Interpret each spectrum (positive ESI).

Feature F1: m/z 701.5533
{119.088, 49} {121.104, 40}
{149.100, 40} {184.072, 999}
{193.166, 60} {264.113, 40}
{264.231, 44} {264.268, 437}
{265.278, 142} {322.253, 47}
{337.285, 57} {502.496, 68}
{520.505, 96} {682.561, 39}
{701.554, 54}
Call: Lipid: SM 34:2;O2 (C39H77N2O6P, [M+H]+). Only the total of carbons and double bonds is known. RT = 10.6 min.
Peak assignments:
  m/z 184.072 C5H15NO4P+
  m/z 264.231 C17H30NO+
  m/z 264.268 C18H34N+
  m/z 322.253 C23H32N+
  m/z 502.496 C34H64NO+
  m/z 520.505 C34H66NO2+
  m/z 701.554 C39H78N2O6P+ (precursor)

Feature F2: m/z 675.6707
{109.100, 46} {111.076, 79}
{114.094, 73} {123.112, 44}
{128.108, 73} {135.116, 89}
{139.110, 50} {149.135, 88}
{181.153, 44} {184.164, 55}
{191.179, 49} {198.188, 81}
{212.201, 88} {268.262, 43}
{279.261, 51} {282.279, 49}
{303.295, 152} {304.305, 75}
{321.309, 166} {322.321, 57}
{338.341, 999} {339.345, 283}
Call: The ion is C44H87N2O2+. Class: Fatty Acyls. (p = 0.99). RT = 9.7 min.
Peak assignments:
  m/z 109.100 C8H13+
  m/z 135.116 C10H15+
  m/z 139.110 C9H15O+
  m/z 191.179 C14H23+
  m/z 212.201 C13H26NO+
  m/z 268.262 C17H34NO+
  m/z 282.279 C18H36NO+
  m/z 338.341 C22H44NO+

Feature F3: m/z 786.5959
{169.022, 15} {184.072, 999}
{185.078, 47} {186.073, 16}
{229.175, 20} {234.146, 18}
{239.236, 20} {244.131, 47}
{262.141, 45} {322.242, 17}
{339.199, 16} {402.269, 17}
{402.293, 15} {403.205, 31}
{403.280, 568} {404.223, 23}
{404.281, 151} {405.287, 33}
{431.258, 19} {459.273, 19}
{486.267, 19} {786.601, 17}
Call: PC 36:2, C44H84NO8P, [M+H]+; phosphatidylcholine by its class-specific fragments. RT = 8.1 min.
Peak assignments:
  m/z 184.072 C5H15NO4P+
  m/z 262.141 C15H20NO3+
  m/z 403.280 C25H39O4+
  m/z 786.601 C44H85NO8P+ (precursor)

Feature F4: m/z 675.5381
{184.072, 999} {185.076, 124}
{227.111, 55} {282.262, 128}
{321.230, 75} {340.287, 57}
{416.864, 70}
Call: Lipid: SM 32:1;O2 (C37H75N2O6P, [M+H]+). RT = 9.0 min.
Peak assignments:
  m/z 184.072 C5H15NO4P+

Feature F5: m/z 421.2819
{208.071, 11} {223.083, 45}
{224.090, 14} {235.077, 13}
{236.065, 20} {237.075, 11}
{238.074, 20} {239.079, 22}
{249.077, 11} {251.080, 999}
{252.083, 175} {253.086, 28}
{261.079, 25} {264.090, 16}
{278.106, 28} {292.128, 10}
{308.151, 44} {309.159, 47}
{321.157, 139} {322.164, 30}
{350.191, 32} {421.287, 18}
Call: Ion C27H37N2O2+, likely [M+H]+ of C27H36N2O2; structure open. Class: Anthracenes. (p = 0.97). RT = 10.0 min.
Possible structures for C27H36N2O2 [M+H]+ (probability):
  1-(2-ethylhexylamino)-4-(pentylamino)anthracene-9,10-dione, CCCCCNc1ccc(NCC(CC)CCCC)c2c1C(=O)c1ccccc1C2=O (0.10)
  CCCCCCCCNc1ccc(NCCCCC)c2c1C(=O)c1ccccc1C2=O (in silico) (0.09)
  CCCCC(CC)CNc1ccc(NCCC(C)C)c2c1C(=O)c1ccccc1C2=O (0.09)
  something else (0.72)
Peak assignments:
  m/z 251.080 C15H11N2O2+
  m/z 309.159 C19H21N2O2+
  m/z 321.157 C20H21N2O2+
  m/z 421.287 C27H37N2O2+ (precursor)

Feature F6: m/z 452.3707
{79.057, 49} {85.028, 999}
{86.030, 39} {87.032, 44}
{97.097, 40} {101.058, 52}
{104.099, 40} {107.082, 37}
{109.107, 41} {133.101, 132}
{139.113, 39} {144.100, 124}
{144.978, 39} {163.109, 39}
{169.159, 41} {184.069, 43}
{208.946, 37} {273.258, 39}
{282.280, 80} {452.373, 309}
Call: The ion is C27H50NO4+. Class: Fatty Acyls. (p = 1.00). RT = 8.1 min.
Peak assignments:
  m/z 85.028 C4H5O2+
  m/z 101.058 C5H9O2+
  m/z 133.101 C10H13+
  m/z 144.100 C7H14NO2+
  m/z 169.159 C11H21O+
  m/z 452.373 C27H50NO4+ (precursor)

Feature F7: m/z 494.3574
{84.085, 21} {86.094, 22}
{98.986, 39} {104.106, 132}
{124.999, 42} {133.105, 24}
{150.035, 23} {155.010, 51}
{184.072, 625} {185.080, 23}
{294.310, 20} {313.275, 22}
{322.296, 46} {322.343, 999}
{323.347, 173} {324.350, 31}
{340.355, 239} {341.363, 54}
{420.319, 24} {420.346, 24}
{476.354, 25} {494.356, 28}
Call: Ion C25H53NO6P+, likely [M+H]+ of C25H52NO6P; structure open. Class: Glycerophospholipids. (p = 0.98). RT = 8.2 min.
Peak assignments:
  m/z 104.106 C5H14NO+
  m/z 124.999 C2H6O4P+
  m/z 155.010 C3H8O5P+
  m/z 184.072 C5H15NO4P+
  m/z 322.343 C22H44N+
  m/z 340.355 C22H46NO+
  m/z 494.356 C25H53NO6P+ (precursor)

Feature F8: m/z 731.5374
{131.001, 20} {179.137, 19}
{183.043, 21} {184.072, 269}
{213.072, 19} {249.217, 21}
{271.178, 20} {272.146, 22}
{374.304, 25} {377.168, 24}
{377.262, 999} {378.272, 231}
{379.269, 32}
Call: The ion is C42H76NaO8+. (p = 0.94). RT = 8.0 min.
Peak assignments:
  m/z 377.262 C21H38NaO4+

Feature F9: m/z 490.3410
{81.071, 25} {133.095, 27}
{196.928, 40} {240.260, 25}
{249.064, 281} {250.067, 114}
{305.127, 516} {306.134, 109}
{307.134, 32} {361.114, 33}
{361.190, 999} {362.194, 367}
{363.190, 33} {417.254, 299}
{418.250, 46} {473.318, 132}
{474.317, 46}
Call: The ion is C29H49NO3P+. This ion alone may not settle the call. (p = 0.94). RT = 9.5 min.
Peak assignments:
  m/z 305.127 C17H22O3P+
  m/z 361.190 C21H30O3P+
  m/z 417.254 C25H38O3P+ loss of C4H11N
  m/z 418.250 C24H37NO3P+ loss of C5H12
  m/z 473.318 C29H46O3P+ loss of NH3

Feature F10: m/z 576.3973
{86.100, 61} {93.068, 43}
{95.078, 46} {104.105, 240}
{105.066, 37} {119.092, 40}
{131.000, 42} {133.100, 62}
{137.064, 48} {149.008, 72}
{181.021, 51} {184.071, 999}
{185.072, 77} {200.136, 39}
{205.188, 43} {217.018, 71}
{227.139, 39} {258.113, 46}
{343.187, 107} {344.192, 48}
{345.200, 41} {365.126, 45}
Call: Lipid: LPC 22:2 (C30H58NO7P, [M+H]+). RT = 7.8 min.
Peak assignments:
  m/z 93.068 C7H9+
  m/z 104.105 C5H14NO+
  m/z 133.100 C10H13+
  m/z 184.071 C5H15NO4P+
  m/z 343.187 C14H32O7P+
  m/z 345.200 C14H34O7P+

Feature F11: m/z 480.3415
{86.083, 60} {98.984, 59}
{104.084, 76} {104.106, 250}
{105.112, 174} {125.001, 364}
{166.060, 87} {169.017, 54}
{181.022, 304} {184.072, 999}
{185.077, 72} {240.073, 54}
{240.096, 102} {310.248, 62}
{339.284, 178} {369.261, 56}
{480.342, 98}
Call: Ion C24H51NO6P+, likely [M+H]+ of C24H50NO6P; structure open. Class: Glycerophospholipids. (p = 0.96). RT = 8.0 min.
Peak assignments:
  m/z 98.984 H4O4P+
  m/z 104.106 C5H14NO+
  m/z 184.072 C5H15NO4P+
  m/z 310.248 C15H37NO3P+
  m/z 480.342 C24H51NO6P+ (precursor)

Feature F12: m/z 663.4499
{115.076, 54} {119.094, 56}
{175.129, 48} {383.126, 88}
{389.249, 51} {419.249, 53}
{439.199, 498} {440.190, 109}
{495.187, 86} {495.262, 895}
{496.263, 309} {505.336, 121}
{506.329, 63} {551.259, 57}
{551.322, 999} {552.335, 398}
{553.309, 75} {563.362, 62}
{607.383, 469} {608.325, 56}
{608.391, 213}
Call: The ion is C42H64O4P+. Class: Organic phosphoric acids and derivatives. (p = 0.95). RT = 11.8 min.
Peak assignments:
  m/z 439.199 C26H32O4P+
  m/z 495.262 C30H40O4P+
  m/z 551.322 C34H48O4P+
  m/z 563.362 C36H52O3P+

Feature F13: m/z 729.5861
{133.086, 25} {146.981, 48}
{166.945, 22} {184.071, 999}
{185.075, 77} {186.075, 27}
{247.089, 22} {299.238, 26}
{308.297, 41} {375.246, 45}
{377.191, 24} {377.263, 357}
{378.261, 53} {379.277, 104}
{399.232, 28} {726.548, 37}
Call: [M+H]+ of SM 36:2;O2, C41H81N2O6P. (p = 0.96). RT = 8.8 min.
Peak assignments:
  m/z 184.071 C5H15NO4P+

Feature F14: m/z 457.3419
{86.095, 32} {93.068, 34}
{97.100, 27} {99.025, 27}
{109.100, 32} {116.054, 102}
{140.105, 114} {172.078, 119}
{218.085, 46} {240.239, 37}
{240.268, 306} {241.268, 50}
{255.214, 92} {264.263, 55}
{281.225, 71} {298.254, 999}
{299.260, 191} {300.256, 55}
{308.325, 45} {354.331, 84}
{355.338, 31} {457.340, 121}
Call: Ion C25H49N2O3S+, likely [M+H]+ of C25H48N2O3S; structure open. Class: Carboxylic acids and derivatives. (p = 0.95). RT = 9.3 min.
Peak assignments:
  m/z 140.105 C8H14NO+
  m/z 172.078 C8H14NOS+
  m/z 218.085 C9H16NO3S+
  m/z 240.268 C16H34N+
  m/z 255.214 C16H31S+
  m/z 298.254 C18H36NS+
  m/z 457.340 C25H49N2O3S+ (precursor)

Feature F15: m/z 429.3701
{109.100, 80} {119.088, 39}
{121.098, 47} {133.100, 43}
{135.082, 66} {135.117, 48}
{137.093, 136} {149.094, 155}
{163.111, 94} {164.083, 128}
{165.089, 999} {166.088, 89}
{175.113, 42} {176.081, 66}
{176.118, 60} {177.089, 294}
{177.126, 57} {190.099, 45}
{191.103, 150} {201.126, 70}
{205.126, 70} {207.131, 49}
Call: The ion is C29H49O2+. (p = 0.98). RT = 11.1 min.
Peak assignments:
  m/z 109.100 C8H13+
  m/z 133.100 C10H13+
  m/z 135.117 C10H15+
  m/z 149.094 C10H13O+
  m/z 163.111 C11H15O+
  m/z 165.089 C10H13O2+
  m/z 177.126 C12H17O+
  m/z 201.126 C14H17O+

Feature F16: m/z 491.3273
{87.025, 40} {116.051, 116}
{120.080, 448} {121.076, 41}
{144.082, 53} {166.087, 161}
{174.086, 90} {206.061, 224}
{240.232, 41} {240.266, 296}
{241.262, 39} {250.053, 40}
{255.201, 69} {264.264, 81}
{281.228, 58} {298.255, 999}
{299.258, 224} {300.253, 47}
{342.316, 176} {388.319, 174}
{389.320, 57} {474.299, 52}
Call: Ion C28H47N2O3S+, likely [M+H]+ of C28H46N2O3S; structure open. Class: Carboxylic acids and derivatives. (p = 0.96). RT = 9.1 min.
Possible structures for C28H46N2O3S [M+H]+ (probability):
  CCCCCCCCCCCCCCCC1NC(C(=O)NC(Cc2ccccc2)C(=O)O)CS1 (in silico) (0.19)
  something else (0.81)
Peak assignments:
  m/z 116.051 C5H10NS+
  m/z 120.080 C8H10N+
  m/z 121.076 C7H9N2+
  m/z 206.061 C14H8NO+
  m/z 240.232 C15H30NO+
  m/z 240.266 C16H34N+
  m/z 250.053 C12H12NO3S+
  m/z 281.228 C18H33S+
  m/z 298.255 C18H36NS+
  m/z 300.253 C17H34NO3+
  m/z 388.319 C25H42NO2+
  m/z 474.299 C28H44NO3S+ loss of NH3

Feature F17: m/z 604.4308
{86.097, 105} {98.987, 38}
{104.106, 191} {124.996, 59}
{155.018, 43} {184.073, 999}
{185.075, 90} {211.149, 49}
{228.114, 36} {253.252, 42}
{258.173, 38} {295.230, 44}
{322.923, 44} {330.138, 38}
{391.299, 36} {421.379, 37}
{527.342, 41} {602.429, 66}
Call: Fragments are those of a lysophosphatidylcholine. Mass fits LPC 24:2, C32H62NO7P, as [M+H]+. Double-bond position and branching are not determined. RT = 8.6 min.
Peak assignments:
  m/z 104.106 C5H14NO+
  m/z 184.073 C5H15NO4P+
  m/z 253.252 C17H33O+

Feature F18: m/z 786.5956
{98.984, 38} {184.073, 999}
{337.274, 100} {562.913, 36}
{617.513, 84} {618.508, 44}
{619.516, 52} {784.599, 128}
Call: [M+H]+ of PC 36:2, C44H84NO8P (rule-based lipid annotation). RT = 10.8 min.
Peak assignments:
  m/z 337.274 C21H37O3+
  m/z 618.508 C38H68NO5+

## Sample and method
Organism: Mus musculus
Instrument: maXis
Method: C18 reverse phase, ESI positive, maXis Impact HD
Extract: methanol-water (7:3)
Treatment: gavage of Tyrosocholic acid
Material: stomach
Health: healthy
Background: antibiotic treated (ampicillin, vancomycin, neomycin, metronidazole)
Dataset: Antibiotic Mice All Tissue
